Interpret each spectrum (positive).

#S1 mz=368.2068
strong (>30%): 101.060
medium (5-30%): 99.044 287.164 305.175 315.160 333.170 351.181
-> C19H30NO6+; most likely C19H26O6 as [M+NH4]+. No structure assigned. Retention time: 433 s.
Peak formulas, by exact mass: 351.181: C19H27O6+ (NH3 lost); 333.170: C19H25O5+ (H2O + NH3 lost); 315.160: C19H23O4+ (2 H2O + NH3 lost); 305.175: C18H25O4+ (CH5NO2 lost); 287.164: C18H23O3+ (CH7NO3 lost); 101.060: C5H9O2+; 99.044: C5H7O2+

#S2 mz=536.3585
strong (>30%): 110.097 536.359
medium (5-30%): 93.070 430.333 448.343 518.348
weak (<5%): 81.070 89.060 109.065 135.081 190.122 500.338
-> Composition C30H50NO7+; not identified further. Retention time: 433 s.
Peak formulas, by exact mass: 536.359: C30H50NO7+ (precursor); 518.348: C30H48NO6+ (H2O lost); 500.338: C30H46NO5+ (2 H2O lost); 448.343: C27H46NO4+ (C3H4O3 lost); 430.333: C27H44NO3+; 190.122: C12H16NO+; 135.081: C9H11O+; 110.097: C7H12N+; 109.065: C7H9O+; 93.070: C7H9+; 81.070: C6H9+

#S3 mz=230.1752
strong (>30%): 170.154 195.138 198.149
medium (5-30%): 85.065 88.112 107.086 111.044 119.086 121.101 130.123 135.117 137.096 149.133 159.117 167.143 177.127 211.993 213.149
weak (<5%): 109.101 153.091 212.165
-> C12H24NO3+; most likely C12H23NO3 as [M+H]+. No structure assigned. Retention time: 434 s.
Peak formulas, by exact mass: 213.149: C12H21O3+ (NH3 lost); 212.165: C12H22NO2+ (H2O lost); 198.149: C11H20NO2+ (CH4O lost); 195.138: C12H19O2+ (H2O + NH3 lost); 177.127: C12H17O+ (2 H2O + NH3 lost); 170.154: C10H20NO+ (C2H4O2 lost); 167.143: C11H19O+ (CH5NO2 lost); 159.117: C12H15+ (H9NO3 lost); 153.091: C9H13O2+ (C3H11NO lost); 149.133: C11H17+ (CH7NO3 lost); 137.096: C9H13O+ (C3H11NO2 lost); 135.117: C10H15+ (C2H9NO3 lost); 130.123: C7H16NO+; 121.101: C9H13+; 119.086: C9H11+; 111.044: C6H7O2+; 109.101: C8H13+; 107.086: C8H11+; 88.112: C5H14N+; 85.065: C5H9O+

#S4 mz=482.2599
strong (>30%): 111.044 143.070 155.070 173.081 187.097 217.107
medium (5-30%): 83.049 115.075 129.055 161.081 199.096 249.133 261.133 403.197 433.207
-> C21H40NO11+; most likely C21H36O11 as [M+NH4]+. No structure assigned. Retention time: 436 s.
Peak formulas, by exact mass: 433.207: C20H33O10+ (CH7NO lost); 403.197: C19H31O9+ (C2H9NO2 lost); 261.133: C12H21O6+; 249.133: C11H21O6+; 217.107: C10H17O5+; 199.096: C10H15O4+; 187.097: C9H15O4+; 173.081: C8H13O4+; 161.081: C7H13O4+; 155.070: C8H11O3+; 143.070: C7H11O3+; 129.055: C6H9O3+; 115.075: C6H11O2+; 111.044: C6H7O2+; 83.049: C5H7O+

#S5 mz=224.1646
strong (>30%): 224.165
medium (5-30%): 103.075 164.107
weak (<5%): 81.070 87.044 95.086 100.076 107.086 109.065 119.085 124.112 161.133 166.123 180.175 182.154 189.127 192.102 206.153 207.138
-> Composition C13H22NO2+; not identified further. Retention time: 436 s.
Peak formulas, by exact mass: 224.165: C13H22NO2+ (precursor); 207.138: C13H19O2+ (NH3 lost); 206.153: C13H20NO+ (H2O lost); 189.127: C13H17O+ (H2O + NH3 lost); 182.154: C11H20NO+ (C2H2O lost); 180.175: C12H22N+ (CO2 lost); 166.123: C10H16NO+ (C3H6O lost); 164.107: C10H14NO+ (C3H8O lost); 161.133: C12H17+ (CH5NO2 lost); 124.112: C8H14N+; 119.085: C9H11+; 109.065: C7H9O+; 107.086: C8H11+; 103.075: C5H11O2+; 100.076: C5H10NO+; 95.086: C7H11+; 87.044: C4H7O2+; 81.070: C6H9+

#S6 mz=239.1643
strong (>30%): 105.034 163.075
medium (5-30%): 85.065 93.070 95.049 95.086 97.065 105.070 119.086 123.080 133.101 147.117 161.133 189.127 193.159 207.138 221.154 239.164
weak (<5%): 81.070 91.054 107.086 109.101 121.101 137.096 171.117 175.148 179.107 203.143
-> Composition C14H23O3+; not identified further. Retention time: 437 s.
Peak formulas, by exact mass: 239.164: C14H23O3+ (precursor); 221.154: C14H21O2+ (H2O lost); 207.138: C13H19O2+ (CH4O lost); 203.143: C14H19O+ (2 H2O lost); 193.159: C13H21O+ (CH2O2 lost); 189.127: C13H17O+ (CH6O2 lost); 179.107: C11H15O2+ (C3H8O lost); 175.148: C13H19+ (CH2O2 + H2O lost); 171.117: C13H15+ (CH8O3 lost); 161.133: C12H17+ (C2H6O3 lost); 147.117: C11H15+ (C3H8O3 lost); 137.096: C9H13O+; 133.101: C10H13+; 123.080: C8H11O+; 121.101: C9H13+; 119.086: C9H11+; 109.101: C8H13+; 107.086: C8H11+; 105.070: C8H9+; 105.034: C7H5O+; 97.065: C6H9O+; 95.086: C7H11+; 95.049: C6H7O+; 93.070: C7H9+; 91.054: C7H7+; 85.065: C5H9O+; 81.070: C6H9+

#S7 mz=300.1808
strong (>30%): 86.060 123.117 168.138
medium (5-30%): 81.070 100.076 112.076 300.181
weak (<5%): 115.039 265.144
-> Composition C15H26NO5+; not identified further. Retention time: 437 s.
Peak formulas, by exact mass: 300.181: C15H26NO5+ (precursor); 265.144: C15H21O4+ (H2O + NH3 lost); 168.138: C10H18NO+; 123.117: C9H15+; 115.039: C5H7O3+; 112.076: C6H10NO+; 100.076: C5H10NO+; 86.060: C4H8NO+; 81.070: C6H9+

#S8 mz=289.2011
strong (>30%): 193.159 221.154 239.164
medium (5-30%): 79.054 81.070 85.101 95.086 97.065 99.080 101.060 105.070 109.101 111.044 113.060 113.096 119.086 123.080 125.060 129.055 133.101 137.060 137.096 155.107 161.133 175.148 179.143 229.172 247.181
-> C15H29O5+; most likely C15H28O5 as [M+H]+. No structure assigned. Retention time: 438 s.
Peak formulas, by exact mass: 239.164: C14H23O3+ (CH6O2 lost); 221.154: C14H21O2+ (CH8O3 lost); 193.159: C13H21O+ (C2H8O4 lost); 179.143: C12H19O+; 175.148: C13H19+; 161.133: C12H17+; 155.107: C9H15O2+; 137.096: C9H13O+; 137.060: C8H9O2+; 133.101: C10H13+; 129.055: C6H9O3+; 125.060: C7H9O2+; 123.080: C8H11O+; 119.086: C9H11+; 113.096: C7H13O+; 113.060: C6H9O2+; 111.044: C6H7O2+; 109.101: C8H13+; 105.070: C8H9+; 101.060: C5H9O2+; 99.080: C6H11O+; 97.065: C6H9O+; 95.086: C7H11+; 85.101: C6H13+; 81.070: C6H9+; 79.054: C6H7+

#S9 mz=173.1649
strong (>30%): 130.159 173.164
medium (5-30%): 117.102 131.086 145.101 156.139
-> C9H21N2O+; most likely C9H20N2O as [M+H]+. No structure assigned. Retention time: 439 s.
Peak formulas, by exact mass: 173.164: C9H21N2O+ (precursor); 156.139: C9H18NO+ (NH3 lost); 130.159: C8H20N+ (HNCO lost); 117.102: C5H13N2O+ (C4H8 lost)
Structure candidates for C9H20N2O [M+H]+, most likely first: 1,1-dibutylurea, CCCCN(CCCC)C(N)=O: 0.46; something else: 0.54

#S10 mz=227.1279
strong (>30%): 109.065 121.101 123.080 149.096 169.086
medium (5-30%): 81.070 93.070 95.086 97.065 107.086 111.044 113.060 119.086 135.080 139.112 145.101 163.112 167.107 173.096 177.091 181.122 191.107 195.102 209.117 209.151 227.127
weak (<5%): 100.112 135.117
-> Composition C12H19O4+; not identified further. Retention time: 440 s.
Peak formulas, by exact mass: 227.127: C12H19O4+ (precursor); 209.117: C12H17O3+ (H2O lost); 195.102: C11H15O3+ (CH4O lost); 191.107: C12H15O2+ (2 H2O lost); 181.122: C11H17O2+ (CH2O2 lost); 177.091: C11H13O2+ (CH6O2 lost); 173.096: C12H13O+ (3 H2O lost); 169.086: C9H13O3+ (C3H6O lost); 167.107: C10H15O2+ (C2H4O2 lost); 163.112: C11H15O+ (CH2O2 + H2O lost); 149.096: C10H13O+ (C2H6O3 lost); 145.101: C11H13+ (CH6O4 lost); 139.112: C9H15O+ (C3H4O3 lost); 135.117: C10H15+ (C2H4O4 lost); 135.080: C9H11O+ (C3H8O3 lost); 123.080: C8H11O+; 121.101: C9H13+; 119.086: C9H11+; 113.060: C6H9O2+; 111.044: C6H7O2+; 109.065: C7H9O+; 107.086: C8H11+; 97.065: C6H9O+; 95.086: C7H11+; 93.070: C7H9+; 81.070: C6H9+

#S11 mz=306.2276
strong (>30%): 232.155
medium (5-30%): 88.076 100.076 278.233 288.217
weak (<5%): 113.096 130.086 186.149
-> Composition C15H32NO5+; not identified further. Likely class: Organooxygen compounds. Retention time: 441 s.
Peak formulas, by exact mass: 288.217: C15H30NO4+ (H2O lost); 278.233: C14H32NO4+ (CO lost); 232.155: C11H22NO4+ (C4H10O lost); 186.149: C10H20NO2+; 130.086: C6H12NO2+; 113.096: C7H13O+; 100.076: C5H10NO+; 88.076: C4H10NO+

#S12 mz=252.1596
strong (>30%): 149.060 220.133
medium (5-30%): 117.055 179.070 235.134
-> Composition C14H22NO3+; not identified further. Likely class: Benzene and substituted derivatives. Retention time: 442 s.
Peak formulas, by exact mass: 235.134: C14H19O3+ (NH3 lost); 220.133: C13H18NO2+ (CH4O lost); 179.070: C10H11O3+ (C4H11N lost); 149.060: C9H9O2+; 117.055: C5H9O3+

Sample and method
Source given for the study: environmental samples
Mass spectrometer: Q Exactive
Study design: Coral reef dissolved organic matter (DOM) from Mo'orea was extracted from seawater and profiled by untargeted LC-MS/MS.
Setting: coral reef, Mo'orea
Method: Q Exactive LC-MS/MS, PPL extract
Material: seawater DOM (PPL extract)
Dataset: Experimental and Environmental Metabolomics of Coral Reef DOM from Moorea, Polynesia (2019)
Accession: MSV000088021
